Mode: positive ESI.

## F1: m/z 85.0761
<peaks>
56.050 | 10.41 <C3H6N+>
57.045 | 6.88 <C2H5N2+>
57.053 | 6.50
58.030 | 1.93
58.066 | 21.88 <C3H8N+>
68.050 | 20.85 <C4H6N+>
69.058 | 1.74
69.071 | 1.92
70.065 | 4.23
85.076 | 100.00 <C4H9N2+ (precursor)>
</peaks>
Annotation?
Ion C4H9N2+, likely [M+H]+ of C4H8N2; structure open. (p = 0.86). RT 5.8 min.

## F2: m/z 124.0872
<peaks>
56.050 | 10.33 <C3H6N+>
59.061 | 5.08 <C2H7N2+>
64.928 | 4.92
68.050 | 7.09 <C4H6N+>
81.045 | 18.84 <C4H5N2+>
82.053 | 28.32
83.060 | 37.82 <C4H7N2+>
97.076 | 10.28 <C5H9N2+>
107.060 | 10.46 <C6H7N2+>
124.087 | 100.00 <C6H10N3+ (precursor)>
</peaks>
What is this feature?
Composition C6H10N3+; not identified further. (p = 1.00). RT 5.8 min.

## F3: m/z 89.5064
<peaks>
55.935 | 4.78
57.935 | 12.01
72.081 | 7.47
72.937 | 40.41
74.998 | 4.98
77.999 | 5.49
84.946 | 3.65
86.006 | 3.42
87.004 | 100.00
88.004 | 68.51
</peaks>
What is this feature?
No annotation. RT 5.8 min.

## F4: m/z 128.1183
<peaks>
59.061 | 13.10 <C2H7N2+>
60.045 | 4.65
70.065 | 58.30 <C4H8N+>
72.081 | 5.70 <C4H10N+>
84.081 | 5.02 <C5H10N+>
85.076 | 37.87 <C4H9N2+>
86.006 | 12.82
111.092 | 100.00 <C6H11N2+>
112.095 | 8.89
128.118 | 14.00 <C6H14N3+ (precursor)>
</peaks>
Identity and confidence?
Composition C6H14N3+; not identified further. (p = 1.00). RT 5.9 min.
Structure candidates for C6H13N3 [M+H]+, most likely first: 2-(2-methyl-4,5-dihydroimidazol-1-yl)ethanamine, CC1=NCCN1CCN (0.10); something else (0.90)

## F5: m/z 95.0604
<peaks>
54.034 | 47.27 <C3H4N+>
55.030 | 7.98 <C2H3N2+>
55.042 | 3.36
56.050 | 4.46 <C3H6N+>
67.029 | 3.03 <C3H3N2+>
68.050 | 23.93 <C4H6N+>
69.045 | 4.65 <C3H5N2+>
78.034 | 3.31 <C5H4N+>
81.045 | 5.75 <C4H5N2+>
95.060 | 100.00 <C5H7N2+ (precursor)>
</peaks>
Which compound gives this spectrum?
Composition C5H7N2+; not identified further. (p = 0.92). RT 5.9 min.

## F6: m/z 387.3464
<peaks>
57.070 | 42.53 <C4H9+>
69.070 | 62.70 <C5H9+>
71.086 | 35.69 <C5H11+>
81.070 | 91.36 <C6H9+>
83.086 | 48.97 <C6H11+>
95.085 | 100.00 <C7H11+>
97.101 | 61.08 <C7H13+>
109.101 | 52.20 <C8H13+>
111.117 | 72.27 <C8H15+>
123.117 | 43.07 <C9H15+>
</peaks>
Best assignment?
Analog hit: MG 18:0 | [M+H]+ | delta +28.0313 | +C2H4. (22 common, 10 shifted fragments) Ion C23H47O4+, neutral C23H46O4. Likely change: C2H4 more (chain two carbons longer, or two methyls). The formula is firmer than the structure. RT 5.9 min.

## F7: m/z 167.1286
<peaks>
59.061 | 12.93 <C2H7N2+>
83.060 | 6.95 <C4H7N2+>
85.076 | 7.83 <C4H9N2+>
109.076 | 18.80 <C6H9N2+>
111.092 | 26.49 <C6H11N2+>
124.087 | 20.64 <C6H10N3+>
125.082 | 100.00 <C5H9N4+>
126.104 | 9.59
150.103 | 14.07 <C8H12N3+>
167.129 | 16.24 <C8H15N4+ (precursor)>
</peaks>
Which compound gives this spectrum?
Composition C8H15N4+; not identified further. (p = 1.00). RT 5.9 min.

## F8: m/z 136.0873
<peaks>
68.050 | 34.06 <C4H6N+>
93.045 | 42.02 <C5H5N2+>
94.053 | 26.07 <C5H6N2+•>
95.060 | 56.88 <C5H7N2+>
96.056 | 27.88 <C4H6N3+>
96.068 | 31.57
109.076 | 39.40 <C6H9N2+>
111.055 | 23.60
134.072 | 27.98
136.087 | 100.00 <C7H10N3+ (precursor)>
</peaks>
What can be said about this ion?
Composition C7H10N3+; not identified further. (p = 0.95). RT 6.0 min.

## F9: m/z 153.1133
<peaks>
70.065 | 33.20 <C4H8N+>
72.081 | 18.95 <C4H10N+>
95.060 | 19.86 <C5H7N2+>
110.071 | 42.82 <C5H8N3+>
111.079 | 65.19
111.092 | 57.28 <C6H11N2+>
112.087 | 100.00 <C5H10N3+>
113.964 | 23.14
136.087 | 25.42 <C7H10N3+>
153.113 | 80.91 <C7H13N4+ (precursor)>
</peaks>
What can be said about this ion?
Composition C7H13N4+; not identified further. (p = 1.00). RT 6.1 min.

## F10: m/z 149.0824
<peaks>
67.029 | 100.00 <C3H3N2+>
107.060 | 9.50 <C6H7N2+>
108.068 | 9.55
109.076 | 12.29 <C6H9N2+>
110.072 | 8.31 <C5H8N3+>
111.079 | 11.66
122.071 | 14.15 <C6H8N3+>
123.965 | 23.17
124.968 | 17.76
149.082 | 31.74 <C7H9N4+ (precursor)>
</peaks>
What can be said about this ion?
Composition C7H9N4+; not identified further. (p = 0.99). RT 6.1 min.
Structure candidates for C7H8N4 [M+H]+, most likely first: (2,6-dimethylpyrimidin-4-yl)cyanamide, Cc1cc(NC#N)nc(C)n1 (0.14); something else (0.86)

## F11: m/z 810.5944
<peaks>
60.081 | 2.33
81.070 | 2.08
86.096 | 19.86 <C5H12N+>
95.086 | 2.19
125.000 | 4.99 <C2H6O4P+>
146.982 | 21.53
184.074 | 100.00 <C5H15NO4P+>
185.077 | 6.30
186.078 | 2.01
</peaks>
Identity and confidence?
Ion C46H85NO8P+, likely [M+H]+ of C46H84NO8P; structure open. Class: Glycerophospholipids. (p = 0.93). RT 6.1 min.

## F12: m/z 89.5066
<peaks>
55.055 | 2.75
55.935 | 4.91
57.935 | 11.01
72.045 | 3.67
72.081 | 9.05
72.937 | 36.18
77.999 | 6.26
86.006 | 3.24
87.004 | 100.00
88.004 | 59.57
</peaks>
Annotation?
Unassigned. RT 6.2 min.

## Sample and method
Species: Mus musculus
MS platform: Q-Exactive
Study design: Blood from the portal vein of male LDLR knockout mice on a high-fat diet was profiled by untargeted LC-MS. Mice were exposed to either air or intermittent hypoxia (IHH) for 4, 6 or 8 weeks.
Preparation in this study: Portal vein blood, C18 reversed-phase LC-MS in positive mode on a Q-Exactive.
Sample metadata: material: portal vein blood; genotype: LDLR knockout; method: C18 reversed-phase, positive mode, Q-Exactive; treatment: intermittent hypoxia (IHH); medium: high-fat diet; latitude and longitude as deposited: 32.84 N, 117.26 W; time: 4 weeks
Title: Mouse Blood Metabolites
Repository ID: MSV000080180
